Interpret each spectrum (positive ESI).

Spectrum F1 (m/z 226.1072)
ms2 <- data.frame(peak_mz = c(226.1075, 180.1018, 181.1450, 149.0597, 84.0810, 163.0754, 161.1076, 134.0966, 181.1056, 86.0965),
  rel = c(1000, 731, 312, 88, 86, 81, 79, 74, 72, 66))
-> Ion C11H16NO4+, likely [M+H]+ of C11H15NO4; structure open. Eluted at 1.3 min.
Peaks:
  m/z 226.1075 C11H16NO4+ (precursor)
  m/z 180.1018 C10H14NO2+ (loss of CH2O2)
  m/z 163.0754 C10H11O2+ (loss of CH5NO2)
  m/z 149.0597 C9H9O2+ (loss of C2H7NO2)
  m/z 134.0966 C9H12N+ (loss of C2H4O4)
  m/z 86.0965 C5H12N+ (loss of C6H4O4)
  m/z 84.0810 C5H10N+ (loss of C6H6O4)

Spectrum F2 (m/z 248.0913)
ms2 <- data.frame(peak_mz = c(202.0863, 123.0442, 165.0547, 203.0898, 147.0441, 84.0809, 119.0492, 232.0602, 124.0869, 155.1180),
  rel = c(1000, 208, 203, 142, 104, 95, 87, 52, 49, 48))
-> Ion C13H14NO4+, likely [M+H]+ of C13H13NO4; structure open. Eluted at 1.3 min.
Peaks:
  m/z 232.0602 C12H10NO4+ (loss of CH4)
  m/z 202.0863 C12H12NO2+ (loss of CH2O2)
  m/z 165.0547 C9H9O3+ (loss of C4H5NO)
  m/z 147.0441 C9H7O2+ (loss of C4H7NO2)
  m/z 123.0442 C7H7O2+ (loss of C6H7NO2)
  m/z 119.0492 C8H7O+ (loss of C5H7NO3)
  m/z 84.0809 C5H10N+ (loss of C8H4O4)
Candidates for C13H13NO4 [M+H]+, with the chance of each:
  40% 2-(but-2-ynoylamino)-3-(4-hydroxyphenyl)propanoic acid, CC#CC(=O)NC(Cc1ccc(O)cc1)C(=O)O
  60% not listed

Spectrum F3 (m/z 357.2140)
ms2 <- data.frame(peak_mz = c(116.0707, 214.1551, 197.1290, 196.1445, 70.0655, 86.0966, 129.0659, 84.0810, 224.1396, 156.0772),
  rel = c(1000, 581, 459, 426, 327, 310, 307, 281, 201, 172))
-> Ion C16H29N4O5+, likely [M+H]+ of C16H28N4O5; structure open. Class: Carboxylic acids and derivatives. Eluted at 1.3 min.
Peaks:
  m/z 224.1396 C11H18N3O2+ (loss of C5H11NO3)
  m/z 214.1551 C10H20N3O2+ (loss of C6H9NO3)
  m/z 197.1290 C10H17N2O2+ (loss of C6H12N2O3)
  m/z 196.1445 C10H18N3O+ (loss of C6H11NO4)
  m/z 156.0772 C6H10N3O2+
  m/z 129.0659 C5H9N2O2+
  m/z 116.0707 C5H10NO2+
  m/z 86.0966 C5H12N+
  m/z 84.0810 C5H10N+
  m/z 70.0655 C4H8N+
Candidates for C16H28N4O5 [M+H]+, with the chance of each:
  46% Gln-Leu-Pro, CC(C)CC(NC(=O)C(N)CCC(N)=O)C(=O)N1CCCC1C(=O)O
  12% Gln-Ile-Pro, CCC(C)C(NC(=O)C(N)CCC(N)=O)C(=O)N1CCCC1C(=O)O
  42% not listed

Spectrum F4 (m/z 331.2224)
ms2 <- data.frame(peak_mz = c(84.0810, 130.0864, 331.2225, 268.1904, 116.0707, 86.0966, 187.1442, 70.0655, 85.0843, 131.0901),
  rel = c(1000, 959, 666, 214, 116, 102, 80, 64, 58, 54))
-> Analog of Lys-C8:0 (CCCCCCCC(=O)NC(CCCCN)C(=O)O); mass difference +58.0055, +C2H2O2. So [M+H]+ of C16H30N2O5. The scaffold is a hypothesis. Eluted at 1.4 min.
Peaks:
  m/z 331.2225 C16H31N2O5+ (precursor)
  m/z 268.1904 C15H26NO3+ (loss of CH5NO2)
  m/z 130.0864 C6H12NO2+
  m/z 116.0707 C5H10NO2+
  m/z 86.0966 C5H12N+
  m/z 84.0810 C5H10N+
  m/z 70.0655 C4H8N+

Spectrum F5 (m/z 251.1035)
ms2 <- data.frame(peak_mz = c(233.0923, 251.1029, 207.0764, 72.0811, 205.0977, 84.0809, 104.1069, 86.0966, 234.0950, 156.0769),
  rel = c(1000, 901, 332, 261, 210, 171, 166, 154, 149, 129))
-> Composition C12H15N2O4+; not identified further. Eluted at 1.4 min.
Peaks:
  m/z 251.1029 C12H15N2O4+ (precursor)
  m/z 233.0923 C12H13N2O3+ (loss of H2O)
  m/z 207.0764 C10H11N2O3+ (loss of C2H4O)
  m/z 205.0977 C11H13N2O2+ (loss of CH2O2)
  m/z 84.0809 C5H10N+ (loss of C7H5NO4)
  m/z 72.0811 C4H10N+ (loss of C8H5NO4)

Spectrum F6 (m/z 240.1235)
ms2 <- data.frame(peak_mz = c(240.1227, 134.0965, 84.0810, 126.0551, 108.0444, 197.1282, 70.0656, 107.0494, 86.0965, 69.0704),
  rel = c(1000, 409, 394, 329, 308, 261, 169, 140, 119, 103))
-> Ion C12H18NO4+, likely [M+H]+ of C12H17NO4; structure open. Eluted at 1.4 min.
Peaks:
  m/z 240.1227 C12H18NO4+ (precursor)
  m/z 134.0965 C9H12N+ (loss of C3H6O4)
  m/z 126.0551 C6H8NO2+ (loss of C6H10O2)
  m/z 108.0444 C6H6NO+ (loss of C6H12O3)
  m/z 107.0494 C7H7O+ (loss of C5H11NO3)
  m/z 86.0965 C5H12N+ (loss of C7H6O4)
  m/z 84.0810 C5H10N+ (loss of C7H8O4)
  m/z 70.0656 C4H8N+ (loss of C8H10O4)
  m/z 69.0704 C5H9+ (loss of C7H9NO4)

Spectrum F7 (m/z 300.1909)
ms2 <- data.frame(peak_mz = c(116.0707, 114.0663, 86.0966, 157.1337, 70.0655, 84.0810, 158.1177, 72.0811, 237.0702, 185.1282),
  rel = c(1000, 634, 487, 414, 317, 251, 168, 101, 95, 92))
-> Ion C14H26N3O4+, likely [M+H]+ of C14H25N3O4; structure open. Class: Carboxylic acids and derivatives. Eluted at 1.4 min.
Peaks:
  m/z 185.1282 C9H17N2O2+ (loss of C5H9NO2)
  m/z 158.1177 C8H16NO2+ (loss of C6H10N2O2)
  m/z 157.1337 C8H17N2O+ (loss of C6H9NO3)
  m/z 116.0707 C5H10NO2+ (loss of C9H16N2O2)
  m/z 114.0663 C4H8N3O+ (loss of C10H18O3)
  m/z 86.0966 C5H12N+
  m/z 84.0810 C5H10N+
  m/z 72.0811 C4H10N+
  m/z 70.0655 C4H8N+
Candidates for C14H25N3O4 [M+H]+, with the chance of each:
  34% Ala-Ile-Pro, CCC(C)C(NC(=O)C(C)N)C(=O)N1CCCC1C(=O)O
  9% Ala-Leu-Pro, CC(C)CC(NC(=O)C(C)N)C(=O)N1CCCC1C(=O)O
  4% Leu-Ala-Pro, CC(C)CC(N)C(=O)NC(C)C(=O)N1CCCC1C(=O)O
  53% not listed

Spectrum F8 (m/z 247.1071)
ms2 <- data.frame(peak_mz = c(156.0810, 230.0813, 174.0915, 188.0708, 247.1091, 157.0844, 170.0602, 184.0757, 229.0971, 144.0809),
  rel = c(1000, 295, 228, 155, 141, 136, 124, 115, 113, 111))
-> Ion C13H15N2O3+, likely [M+H]+ of C13H14N2O3; structure open. Eluted at 1.4 min.
Peaks:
  m/z 247.1091 C13H15N2O3+ (precursor)
  m/z 230.0813 C13H12NO3+ (loss of NH3)
  m/z 229.0971 C13H13N2O2+ (loss of H2O)
  m/z 188.0708 C11H10NO2+ (loss of C2H5NO)
  m/z 184.0757 C12H10NO+ (loss of CH5NO2)
  m/z 174.0915 C11H12NO+ (loss of C2H3NO2)
  m/z 170.0602 C11H8NO+ (loss of C2H7NO2)
  m/z 156.0810 C11H10N+ (loss of C2H5NO3)
  m/z 144.0809 C10H10N+ (loss of C3H5NO3)
Candidates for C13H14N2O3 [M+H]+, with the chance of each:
  43% O=C(O)C1Cc2c([nH]c3ccccc23)C(CO)N1
  4% 2-amino-5-(1H-indol-3-yl)-4-oxopentanoic acid, NC(CC(=O)Cc1c[nH]c2ccccc12)C(=O)O
  53% not listed

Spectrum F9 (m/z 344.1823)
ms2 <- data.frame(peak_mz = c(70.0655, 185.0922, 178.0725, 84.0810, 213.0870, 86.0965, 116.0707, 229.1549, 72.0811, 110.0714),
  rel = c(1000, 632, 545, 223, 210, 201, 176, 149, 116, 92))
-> Ion C15H26N3O6+, likely [M+H]+ of C15H25N3O6; structure open. Eluted at 1.4 min.
Peaks:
  m/z 229.1549 C11H21N2O3+ (loss of C4H5NO3)
  m/z 213.0870 C9H13N2O4+ (loss of C6H13NO2)
  m/z 185.0922 C8H13N2O3+ (loss of C7H13NO3)
  m/z 116.0707 C5H10NO2+
  m/z 110.0714 C5H8N3+
  m/z 86.0965 C5H12N+
  m/z 84.0810 C5H10N+
  m/z 72.0811 C4H10N+
  m/z 70.0655 C4H8N+
Candidates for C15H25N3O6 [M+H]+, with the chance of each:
  10% Asp-Pro-Ile, CCC(C)C(NC(=O)C1CCCN1C(=O)C(N)CC(=O)O)C(=O)O
  90% not listed

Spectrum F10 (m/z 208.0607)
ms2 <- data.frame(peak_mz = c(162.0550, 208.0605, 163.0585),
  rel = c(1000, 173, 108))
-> Ion C10H10NO4+, likely [M+H]+ of C10H9NO4; structure open. Eluted at 1.5 min.
Peaks:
  m/z 208.0605 C10H10NO4+ (precursor)
  m/z 162.0550 C9H8NO2+ (loss of CH2O2)

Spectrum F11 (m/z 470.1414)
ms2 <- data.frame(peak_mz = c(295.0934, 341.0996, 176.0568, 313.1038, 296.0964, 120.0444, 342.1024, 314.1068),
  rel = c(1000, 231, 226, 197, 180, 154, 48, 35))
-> Ion C20H20N7O7+, likely [M+H]+ of C20H19N7O7; structure open. Class: Carboxylic acids and derivatives. Eluted at 1.5 min.
Peaks:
  m/z 341.0996 C15H13N6O4+ (loss of C5H7NO3)
  m/z 176.0568 C7H6N5O+
  m/z 120.0444 C7H6NO+
Candidates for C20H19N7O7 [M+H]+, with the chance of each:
  45% N=c1nc(O)c2nc(CN(C=O)c3ccc(C(=O)NC(CCC(=O)O)C(=O)O)cc3)cnc2[nH]1
  55% not listed

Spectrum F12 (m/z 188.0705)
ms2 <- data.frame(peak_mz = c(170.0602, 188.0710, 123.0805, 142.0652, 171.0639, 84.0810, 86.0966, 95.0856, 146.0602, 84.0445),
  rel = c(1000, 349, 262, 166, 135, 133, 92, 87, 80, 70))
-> Composition C11H10NO2+; not identified further. Eluted at 1.5 min.
Peaks:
  m/z 188.0710 C11H10NO2+ (precursor)
  m/z 170.0602 C11H8NO+ (loss of H2O)
  m/z 146.0602 C9H8NO+ (loss of C2H2O)
  m/z 142.0652 C10H8N+ (loss of CH2O2)
  m/z 84.0445 C4H6NO+ (loss of C7H4O)

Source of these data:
Source: Mus musculus
Acquired on: Q Exactive
Preparation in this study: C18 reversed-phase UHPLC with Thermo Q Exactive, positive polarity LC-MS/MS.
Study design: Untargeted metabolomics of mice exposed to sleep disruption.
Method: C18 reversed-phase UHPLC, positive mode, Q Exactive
Strain: C57BL/6N
Treatment: sleep disruption (group not specified)
Data set: ONR MouseStudy
